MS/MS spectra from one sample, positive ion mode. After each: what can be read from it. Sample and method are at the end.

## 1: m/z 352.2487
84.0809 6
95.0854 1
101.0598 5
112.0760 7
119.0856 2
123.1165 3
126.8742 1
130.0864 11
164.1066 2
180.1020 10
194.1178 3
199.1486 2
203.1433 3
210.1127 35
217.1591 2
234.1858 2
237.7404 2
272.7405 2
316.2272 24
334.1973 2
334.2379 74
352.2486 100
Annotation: Ion formula C20H34NO4+; adduct and structure open. (p = 0.98). Retention 213 s.
Possible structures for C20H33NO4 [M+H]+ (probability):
  CCCCCC(O)C=CC1C(O)CC2N=C(CCCCC(=O)O)CC21: 8%
  CCCCCC(O)C=CC1CCCC(=O)N1CC=CCCCC(=O)O: 4%
  CCCCC1(C(O)CCC2C=CC(=O)N2CCCCC(=O)O)CCC1 (in silico): 4%
  none of these: 84%

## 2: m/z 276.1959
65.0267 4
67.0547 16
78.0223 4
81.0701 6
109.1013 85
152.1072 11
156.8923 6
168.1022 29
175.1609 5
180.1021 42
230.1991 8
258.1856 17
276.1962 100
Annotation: Ion formula C17H26NO2+; adduct and structure open. (p = 0.99). Retention 217 s.

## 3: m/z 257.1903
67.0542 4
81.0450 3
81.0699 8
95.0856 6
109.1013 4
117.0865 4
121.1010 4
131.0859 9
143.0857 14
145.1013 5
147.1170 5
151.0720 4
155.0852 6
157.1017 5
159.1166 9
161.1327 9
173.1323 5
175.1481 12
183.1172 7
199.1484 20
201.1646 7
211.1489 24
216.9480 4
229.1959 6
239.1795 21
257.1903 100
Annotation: Ion formula C18H25O+; adduct and structure open. (p = 1.00). Retention 218 s.
Possible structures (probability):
  Nandrolone, CC12CCC3C4CCC(=O)C=C4CCC3C1CCC2O as [M+H-H2O]+: 37%
  CC12CCC3=C4CCCCC4(O)CCC3C1CCC2=O as [M+H-H2O]+: 8%
  CC12CCC3=C4CCCC=C4CCC3C1CCC2=O as [M+H]+: 6%
  none of these: 49%

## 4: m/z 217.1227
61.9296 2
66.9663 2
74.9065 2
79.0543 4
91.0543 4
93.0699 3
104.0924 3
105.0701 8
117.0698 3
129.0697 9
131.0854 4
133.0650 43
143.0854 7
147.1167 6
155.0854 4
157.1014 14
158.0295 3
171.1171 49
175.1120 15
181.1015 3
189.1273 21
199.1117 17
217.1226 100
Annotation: Ion formula C14H17O2+; adduct and structure open. (p = 1.00). Retention 219 s.

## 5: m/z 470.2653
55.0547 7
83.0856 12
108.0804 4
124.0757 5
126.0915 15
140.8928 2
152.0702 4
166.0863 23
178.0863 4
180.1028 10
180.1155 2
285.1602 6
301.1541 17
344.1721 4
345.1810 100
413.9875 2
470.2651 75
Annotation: Ion formula C26H36N3O5+; adduct and structure open. Possibly formed in the source. (p = 0.91). Retention 220 s.

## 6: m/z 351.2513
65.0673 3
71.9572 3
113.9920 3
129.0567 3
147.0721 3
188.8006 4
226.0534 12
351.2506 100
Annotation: No confident match or formula. Retention 221 s.

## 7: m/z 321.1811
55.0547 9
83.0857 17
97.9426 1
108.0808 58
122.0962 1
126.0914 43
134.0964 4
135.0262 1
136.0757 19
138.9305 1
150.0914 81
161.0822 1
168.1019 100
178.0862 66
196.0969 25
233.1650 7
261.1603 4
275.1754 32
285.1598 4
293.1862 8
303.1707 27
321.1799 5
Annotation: Ion C17H25N2O4+, likely [M+H]+ of C17H24N2O4; structure open. (p = 0.92). Retention 222 s.

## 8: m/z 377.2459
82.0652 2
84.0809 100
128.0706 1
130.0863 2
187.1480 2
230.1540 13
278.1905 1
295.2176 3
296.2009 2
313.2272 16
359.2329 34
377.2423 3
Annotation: Unassigned. Retention 224 s.

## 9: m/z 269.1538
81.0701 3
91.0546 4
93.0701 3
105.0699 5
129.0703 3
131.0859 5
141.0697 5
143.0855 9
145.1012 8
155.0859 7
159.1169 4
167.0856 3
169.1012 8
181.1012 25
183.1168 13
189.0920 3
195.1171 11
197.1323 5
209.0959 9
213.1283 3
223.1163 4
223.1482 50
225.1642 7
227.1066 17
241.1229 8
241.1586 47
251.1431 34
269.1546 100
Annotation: Ion formula C18H21O2+; adduct and structure open. (p = 1.00). Retention 225 s.

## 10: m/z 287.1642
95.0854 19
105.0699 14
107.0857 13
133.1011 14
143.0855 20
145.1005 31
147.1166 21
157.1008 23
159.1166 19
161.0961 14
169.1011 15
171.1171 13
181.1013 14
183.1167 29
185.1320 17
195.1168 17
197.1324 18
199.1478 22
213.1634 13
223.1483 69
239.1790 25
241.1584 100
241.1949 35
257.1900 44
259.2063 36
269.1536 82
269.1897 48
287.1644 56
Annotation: Ion formula C18H23O3+; adduct and structure open. (p = 0.98). Retention 227 s.

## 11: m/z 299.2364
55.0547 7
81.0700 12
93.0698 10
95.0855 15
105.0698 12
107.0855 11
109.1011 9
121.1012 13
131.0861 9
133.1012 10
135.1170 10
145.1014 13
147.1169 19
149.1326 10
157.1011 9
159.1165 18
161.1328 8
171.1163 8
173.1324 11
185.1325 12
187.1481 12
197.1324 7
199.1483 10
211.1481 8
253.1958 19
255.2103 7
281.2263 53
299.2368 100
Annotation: Ion formula C21H31O+; adduct and structure open. Likely class: Steroids and steroid derivatives. (p = 1.00). Retention 232 s.
Possible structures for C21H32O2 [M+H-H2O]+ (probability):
  5beta-pregnan-3,20-dione, CC(=O)C1CCC2C3CCC4CC(=O)CCC4(C)C3CCC12C: 25%
  Aglawone, CC=C1C(=O)CC2C3CCC4CC(O)CCC4(C)C3CCC12C: 3%
  none of these: 72%

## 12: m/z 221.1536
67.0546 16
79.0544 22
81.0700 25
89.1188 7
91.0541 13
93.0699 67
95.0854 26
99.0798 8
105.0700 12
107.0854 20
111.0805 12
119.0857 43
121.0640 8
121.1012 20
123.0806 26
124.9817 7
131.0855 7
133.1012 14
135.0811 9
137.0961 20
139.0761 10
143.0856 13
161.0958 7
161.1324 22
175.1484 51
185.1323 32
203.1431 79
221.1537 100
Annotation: Ion formula C14H21O2+; adduct and structure open. (p = 1.00). Retention 234 s.

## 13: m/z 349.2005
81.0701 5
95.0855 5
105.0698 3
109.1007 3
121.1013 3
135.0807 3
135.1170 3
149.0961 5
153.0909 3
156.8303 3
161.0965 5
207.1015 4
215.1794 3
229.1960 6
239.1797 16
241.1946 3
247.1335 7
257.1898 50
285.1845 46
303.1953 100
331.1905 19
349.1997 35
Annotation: Fragment formulas: 331.1905 C20H27O4+, 303.1953 C19H27O3+, 285.1845 C19H25O2+, 257.1898 C18H25O+. Ion C20H29O5+, likely [M+H]+ of C20H28O5; structure open. (p = 0.96). Retention 235 s.
Possible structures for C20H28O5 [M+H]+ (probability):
  Gibberellin A53, C=C1CC23CC1(O)CCC2C1(C)CCCC(C)(C(=O)O)C1C3C(=O)O: 14%
  C=C1C(=O)OC23CCC4C(C)(C(=O)O)CCCC4(C)C2CCC1(O)C3: 9%
  none of these: 77%

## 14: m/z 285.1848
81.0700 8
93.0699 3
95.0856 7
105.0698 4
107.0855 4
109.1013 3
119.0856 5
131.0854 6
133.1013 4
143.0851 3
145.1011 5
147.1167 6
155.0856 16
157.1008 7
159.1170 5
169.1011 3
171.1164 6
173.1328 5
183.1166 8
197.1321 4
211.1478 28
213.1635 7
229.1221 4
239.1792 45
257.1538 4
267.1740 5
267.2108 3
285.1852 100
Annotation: Fragments: 239.1792 C18H23+, 213.1635 C16H21+, 211.1478 C16H19+, 183.1166 C14H15+, 155.0856 C12H11+, 81.0700 C6H9+. Ion formula C19H25O2+; adduct and structure open. (p = 1.00) May be an in-source fragment of scan 13. Retention 235 s.

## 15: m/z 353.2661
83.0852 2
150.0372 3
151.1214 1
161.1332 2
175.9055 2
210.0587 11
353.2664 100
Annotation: Not annotated. Retention 236 s.

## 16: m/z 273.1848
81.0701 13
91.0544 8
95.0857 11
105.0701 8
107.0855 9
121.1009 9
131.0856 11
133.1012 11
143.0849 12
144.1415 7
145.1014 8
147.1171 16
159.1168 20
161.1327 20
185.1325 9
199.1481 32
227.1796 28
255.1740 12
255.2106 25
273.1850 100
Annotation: Ion formula C18H25O2+; adduct and structure open. (p = 1.00). Retention 237 s.
Possible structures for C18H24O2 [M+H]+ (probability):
  C=C1CCCC2(C)CC3OC(=O)C4(CC45CC5)C3CC12: 6%
  C=C1CCC2C(=CCCC)C(=O)OC2C2C(=C)CCC12: 4%
  O=C(O)C12CCCC1C1CCC3=CCCCC3=C1CC2: 4%
  none of these: 86%

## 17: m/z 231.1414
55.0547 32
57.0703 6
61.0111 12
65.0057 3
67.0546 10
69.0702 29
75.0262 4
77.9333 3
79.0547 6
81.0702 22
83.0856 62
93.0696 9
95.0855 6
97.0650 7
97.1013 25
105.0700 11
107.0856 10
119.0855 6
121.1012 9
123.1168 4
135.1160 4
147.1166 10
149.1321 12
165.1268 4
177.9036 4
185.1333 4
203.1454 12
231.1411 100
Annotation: Ion formula C12H23O2S+; adduct and structure open. (p = 1.00). Retention 240 s.

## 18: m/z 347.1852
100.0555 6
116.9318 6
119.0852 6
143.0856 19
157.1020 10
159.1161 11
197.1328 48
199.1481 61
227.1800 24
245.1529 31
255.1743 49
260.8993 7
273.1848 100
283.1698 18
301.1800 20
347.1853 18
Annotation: Ion formula C20H27O5+; adduct and structure open. (p = 0.99). Retention 242 s.
Possible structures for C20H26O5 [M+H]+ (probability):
  Gibberellin A24, C=C1CC23CC1CCC2C1(C=O)CCCC(C)(C(=O)O)C1C3C(=O)O: 17%
  none of these: 83%

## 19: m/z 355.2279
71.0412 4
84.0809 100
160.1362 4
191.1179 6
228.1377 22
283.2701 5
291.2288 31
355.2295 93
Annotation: Unassigned. Retention 244 s.

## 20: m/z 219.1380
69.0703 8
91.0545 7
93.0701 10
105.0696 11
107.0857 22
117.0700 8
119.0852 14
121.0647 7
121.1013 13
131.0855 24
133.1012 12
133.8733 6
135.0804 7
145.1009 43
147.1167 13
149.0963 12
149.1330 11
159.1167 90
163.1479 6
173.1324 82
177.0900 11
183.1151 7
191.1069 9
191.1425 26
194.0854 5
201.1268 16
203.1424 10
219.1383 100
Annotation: Peaks explained: 191.1425 C13H19O+, 173.1324 C13H17+, 159.1167 C12H15+, 145.1009 C11H13+, 131.0855 C10H11+, 107.0857 C8H11+. Ion formula C14H19O2+; adduct and structure open. (p = 1.00). Retention 244 s.

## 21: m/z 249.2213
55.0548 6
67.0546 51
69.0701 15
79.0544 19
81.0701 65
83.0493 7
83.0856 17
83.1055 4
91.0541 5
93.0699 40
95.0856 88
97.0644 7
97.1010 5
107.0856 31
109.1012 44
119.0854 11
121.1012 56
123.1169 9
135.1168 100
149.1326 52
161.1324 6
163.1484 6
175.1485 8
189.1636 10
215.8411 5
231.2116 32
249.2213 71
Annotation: Fragments: 135.1168 C10H15+, 95.0856 C7H11+, 81.0701 C6H9+. Ion formula C17H29O+; adduct and structure open. (p = 1.00). Retention 247 s.

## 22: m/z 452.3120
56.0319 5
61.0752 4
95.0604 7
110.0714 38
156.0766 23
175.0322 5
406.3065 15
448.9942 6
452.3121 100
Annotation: Ion C24H42N3O5+, likely [M+H]+ of C24H41N3O5; structure open. Likely class: Carboxylic acids and derivatives. (p = 0.97). Retention 247 s.
Possible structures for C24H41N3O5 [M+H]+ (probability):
  O=C(O)CCCCCCCCCCCCCCCCC(=O)NC(Cc1cnc[nH]1)C(=O)O (in silico): 13%
  O=C(CCCCCCCC1OC1CCCCCCCCO)NC(Cc1cnc[nH]1)C(=O)O (in silico): 6%
  none of these: 81%

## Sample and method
Source given for the study: environmental samples
Instrument: Q Exactive
Preparation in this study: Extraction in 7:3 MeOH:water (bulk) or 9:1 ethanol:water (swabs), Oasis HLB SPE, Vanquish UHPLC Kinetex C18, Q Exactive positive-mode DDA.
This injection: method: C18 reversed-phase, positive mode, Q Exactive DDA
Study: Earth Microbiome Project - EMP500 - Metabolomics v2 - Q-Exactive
